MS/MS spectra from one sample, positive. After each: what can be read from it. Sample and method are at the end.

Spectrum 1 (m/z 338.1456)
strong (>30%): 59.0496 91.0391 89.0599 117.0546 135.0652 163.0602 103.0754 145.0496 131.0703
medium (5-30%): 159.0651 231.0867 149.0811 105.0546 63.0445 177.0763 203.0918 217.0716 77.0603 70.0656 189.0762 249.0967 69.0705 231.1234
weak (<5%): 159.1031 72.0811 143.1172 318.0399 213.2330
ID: Ion C13H24NO9+, likely [M+NH4]+ of C13H20O9; structure open. Class: Carboxylic acids and derivatives. Confidence 0.98. Retention time: 457 s.
Possible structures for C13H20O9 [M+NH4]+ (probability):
  COC(C)C(=O)OC(C)C(=O)OC(C)C(=O)OC(C)C(=O)O, p=23%
  COC(=O)C(C)OC(=O)C(C)OC(=O)C(C)OC(=O)C(C)O (in silico), p=13%
  CC(O)CC(=O)OC(C)C(=O)OC(C)C(=O)OC(C)C(=O)O, p=4%
  not listed, p=60%
Peaks:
  m/z 249.0967 C10H17O7+
  m/z 231.1234 C11H19O5+
  m/z 231.0867 C10H15O6+
  m/z 217.0716 C9H13O6+
  m/z 203.0918 C9H15O5+
  m/z 189.0762 C8H13O5+
  m/z 177.0763 C7H13O5+
  m/z 163.0602 C6H11O5+
  m/z 159.0651 C7H11O4+
  m/z 149.0811 C6H13O4+
  m/z 145.0496 C6H9O4+
  m/z 135.0652 C5H11O4+
  m/z 131.0703 C6H11O3+
  m/z 117.0546 C5H9O3+
  m/z 105.0546 C4H9O3+
  m/z 103.0754 C5H11O2+
  m/z 91.0391 C3H7O3+
  m/z 89.0599 C4H9O2+
  m/z 77.0603 C3H9O2+
  m/z 69.0705 C5H9+
  m/z 63.0445 C2H7O2+
  m/z 59.0496 C3H7O+

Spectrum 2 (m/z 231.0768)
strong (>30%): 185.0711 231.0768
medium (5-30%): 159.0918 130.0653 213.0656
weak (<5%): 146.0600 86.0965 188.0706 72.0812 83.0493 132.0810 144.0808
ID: Ion formula C12H11N2O3+; adduct and structure open. Confidence 0.99. Retention time: 435 s.
Peaks:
  m/z 231.0768 C12H11N2O3+ precursor
  m/z 213.0656 C12H9N2O2+
  m/z 185.0711 C11H9N2O+
  m/z 159.0918 C10H11N2+
  m/z 130.0653 C9H8N+

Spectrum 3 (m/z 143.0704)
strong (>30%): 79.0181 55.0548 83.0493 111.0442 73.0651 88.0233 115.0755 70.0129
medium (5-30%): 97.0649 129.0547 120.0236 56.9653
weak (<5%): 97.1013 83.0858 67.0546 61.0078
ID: Ion formula C7H11O3+; adduct and structure open. Possibly formed in the source. Confidence 1.00. Retention time: 451 s.
Peaks:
  m/z 129.0547 C6H9O3+
  m/z 115.0755 C6H11O2+
  m/z 111.0442 C6H7O2+
  m/z 97.0649 C6H9O+
  m/z 83.0493 C5H7O+
  m/z 79.0181 C5H3O+
  m/z 73.0651 C4H9O+
  m/z 55.0548 C4H7+

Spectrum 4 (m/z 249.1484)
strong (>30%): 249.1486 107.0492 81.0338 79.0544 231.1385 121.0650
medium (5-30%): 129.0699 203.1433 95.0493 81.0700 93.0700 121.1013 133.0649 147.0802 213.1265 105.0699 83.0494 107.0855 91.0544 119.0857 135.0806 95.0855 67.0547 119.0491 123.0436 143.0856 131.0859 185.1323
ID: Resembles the [M+H-H2O]+ spectrum of 12,15-dihydroxy-7-methyl-8-oxabicyclo[11.3.0]hexadeca-2,10-dien-9-one (CC1CCCC=CC2CC(O)CC2C(O)C=CC(=O)O1, m/z 263.1642); the precursor differs by -CH2. (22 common, 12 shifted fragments) That gives C15H21O3+. Treat the relationship as a lead only. Retention time: 448 s.
Peaks:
  m/z 249.1486 C15H21O3+ precursor
  m/z 231.1385 C15H19O2+
  m/z 203.1433 C14H19O+
  m/z 185.1323 C14H17+
  m/z 147.0802 C10H11O+
  m/z 143.0856 C11H11+
  m/z 135.0806 C9H11O+
  m/z 133.0649 C9H9O+
  m/z 131.0859 C10H11+
  m/z 129.0699 C10H9+
  m/z 121.1013 C9H13+
  m/z 121.0650 C8H9O+
  m/z 119.0857 C9H11+
  m/z 119.0491 C8H7O+
  m/z 107.0855 C8H11+
  m/z 107.0492 C7H7O+
  m/z 105.0699 C8H9+
  m/z 95.0855 C7H11+
  m/z 95.0493 C6H7O+
  m/z 93.0700 C7H9+
  m/z 91.0544 C7H7+
  m/z 83.0494 C5H7O+
  m/z 81.0700 C6H9+
  m/z 81.0338 C5H5O+
  m/z 79.0544 C6H7+
  m/z 67.0547 C5H7+

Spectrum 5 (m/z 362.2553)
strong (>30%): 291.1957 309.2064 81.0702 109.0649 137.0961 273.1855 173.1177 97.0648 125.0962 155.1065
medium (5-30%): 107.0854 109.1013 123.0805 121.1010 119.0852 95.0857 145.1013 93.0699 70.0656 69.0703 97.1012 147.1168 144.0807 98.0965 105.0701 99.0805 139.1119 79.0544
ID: Ion formula C18H36NO6+; adduct and structure open. Confidence 1.00. Retention time: 440 s.
Peaks:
  m/z 309.2064 C18H29O4+
  m/z 291.1957 C18H27O3+
  m/z 273.1855 C18H25O2+
  m/z 173.1177 C9H17O3+
  m/z 155.1065 C9H15O2+
  m/z 147.1168 C11H15+
  m/z 145.1013 C11H13+
  m/z 139.1119 C9H15O+
  m/z 137.0961 C9H13O+
  m/z 125.0962 C8H13O+
  m/z 123.0805 C8H11O+
  m/z 121.1010 C9H13+
  m/z 119.0852 C9H11+
  m/z 109.1013 C8H13+
  m/z 109.0649 C7H9O+
  m/z 107.0854 C8H11+
  m/z 105.0701 C8H9+
  m/z 99.0805 C6H11O+
  m/z 97.1012 C7H13+
  m/z 97.0648 C6H9O+
  m/z 95.0857 C7H11+
  m/z 93.0699 C7H9+
  m/z 81.0702 C6H9+
  m/z 79.0544 C6H7+
  m/z 69.0703 C5H9+

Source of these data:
Organism or sample type: Bacteroides thetaiotaomicron
MS platform: Q Exactive
Study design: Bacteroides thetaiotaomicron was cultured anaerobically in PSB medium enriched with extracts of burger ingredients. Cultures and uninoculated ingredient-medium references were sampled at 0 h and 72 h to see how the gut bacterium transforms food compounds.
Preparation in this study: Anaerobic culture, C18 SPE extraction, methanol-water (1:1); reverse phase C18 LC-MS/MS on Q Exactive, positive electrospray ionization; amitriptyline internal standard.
Treatment: Pickles extract
Method: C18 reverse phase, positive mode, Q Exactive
Medium: PSB
Extract: C18 SPE, methanol-water (1:1)
Strain: VPI-5482
Time: 0 h
Dataset: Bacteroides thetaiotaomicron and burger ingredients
